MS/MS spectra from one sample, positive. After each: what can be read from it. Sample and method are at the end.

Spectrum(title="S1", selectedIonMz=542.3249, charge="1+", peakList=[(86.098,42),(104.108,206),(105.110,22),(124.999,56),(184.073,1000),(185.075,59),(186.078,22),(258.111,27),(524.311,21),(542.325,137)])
Lipid: LPC 20:5 (C28H48NO7P, [M+H]+). Eluted at 6.5 min.
Assigned peaks: 542.325: C28H49NO7P+ precursor | 184.073: C5H15NO4P+ | 124.999: C2H6O4P+ | 104.108: C5H14NO+

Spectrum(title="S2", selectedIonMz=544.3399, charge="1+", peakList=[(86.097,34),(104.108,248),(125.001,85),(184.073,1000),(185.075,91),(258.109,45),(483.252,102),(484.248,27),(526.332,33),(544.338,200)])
Fragments are those of a lysophosphatidylcholine. Mass fits LPC 20:4, C28H50NO7P, as [M+H]+. The chain is known only by its carbons and double bonds. Eluted at 6.8 min.
Assigned peaks: 544.338: C28H51NO7P+ precursor | 258.109: C8H21NO6P+ | 184.073: C5H15NO4P+ | 125.001: C2H6O4P+ | 104.108: C5H14NO+

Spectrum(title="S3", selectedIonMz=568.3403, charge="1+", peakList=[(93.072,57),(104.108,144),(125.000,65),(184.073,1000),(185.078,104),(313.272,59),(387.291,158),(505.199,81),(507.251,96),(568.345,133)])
Lipid: LPC 22:6 (C30H50NO7P, [M+H]+). Eluted at 6.8 min.
Assigned peaks: 568.345: C30H51NO7P+ precursor | 184.073: C5H15NO4P+ | 125.000: C2H6O4P+ | 104.108: C5H14NO+

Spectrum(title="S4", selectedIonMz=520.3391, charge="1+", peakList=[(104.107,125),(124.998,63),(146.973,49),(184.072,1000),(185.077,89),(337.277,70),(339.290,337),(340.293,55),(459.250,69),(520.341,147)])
Lipid: LPC 18:2 (C26H50NO7P, [M+H]+). Eluted at 6.9 min.
Assigned peaks: 520.341: C26H51NO7P+ precursor | 339.290: C21H39O3+ | 184.072: C5H15NO4P+ | 104.107: C5H14NO+

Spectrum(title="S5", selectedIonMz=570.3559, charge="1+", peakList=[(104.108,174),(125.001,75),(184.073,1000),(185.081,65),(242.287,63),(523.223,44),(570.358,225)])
lysophosphatidylcholine; LPC 22:5; C30H52NO7P; [M+H]+. Double-bond position and branching are not determined. Eluted at 7.1 min.
Assigned peaks: 570.358: C30H53NO7P+ precursor | 185.081: C9H13O4+ | 184.073: C5H15NO4P+ | 104.108: C5H14NO+

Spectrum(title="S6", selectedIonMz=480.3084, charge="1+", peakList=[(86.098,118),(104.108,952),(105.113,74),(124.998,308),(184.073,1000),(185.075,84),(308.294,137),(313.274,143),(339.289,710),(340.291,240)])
Composition C23H47NO7P+; not identified further. Likely class: Glycerophospholipids. Confidence 1.00. Eluted at 7.1 min.
Assigned peaks: 339.289: C21H39O3+ | 313.274: C19H37O3+ | 308.294: C20H38NO+ | 184.073: C5H15NO4P+ | 104.108: C5H14NO+

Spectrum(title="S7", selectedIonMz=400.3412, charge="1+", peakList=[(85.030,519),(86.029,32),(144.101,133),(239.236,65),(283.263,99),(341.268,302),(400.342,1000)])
acylcarnitine; CAR 16:0; C23H45NO4; [M+H]+. Eluted at 7.3 min.
Assigned peaks: 400.342: C23H46NO4+ precursor | 341.268: C20H37O4+ (C3H9N lost) | 283.263: C18H35O2+ | 239.236: C16H31O+

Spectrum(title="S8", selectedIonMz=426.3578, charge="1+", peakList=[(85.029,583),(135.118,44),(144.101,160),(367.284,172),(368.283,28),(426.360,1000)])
Fragments are those of a acylcarnitine. Mass fits CAR 18:1, C25H47NO4, as [M+H]+. Eluted at 7.5 min.
Assigned peaks: 426.360: C25H48NO4+ precursor | 367.284: C22H39O4+ (C3H9N lost) | 85.029: C4H5O2+

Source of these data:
Source given for the study: food metagenome
Mass spectrometer: maXis
Study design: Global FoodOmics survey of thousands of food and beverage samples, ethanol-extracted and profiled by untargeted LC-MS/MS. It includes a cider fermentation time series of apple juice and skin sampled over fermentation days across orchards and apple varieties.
Material: food
Method: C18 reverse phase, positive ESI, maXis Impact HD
Extract: ethanol-water
Data set: GFOP - Food - Plate1-26;28
Keywords: Food, Global FoodOmics, GFOP, Beverage
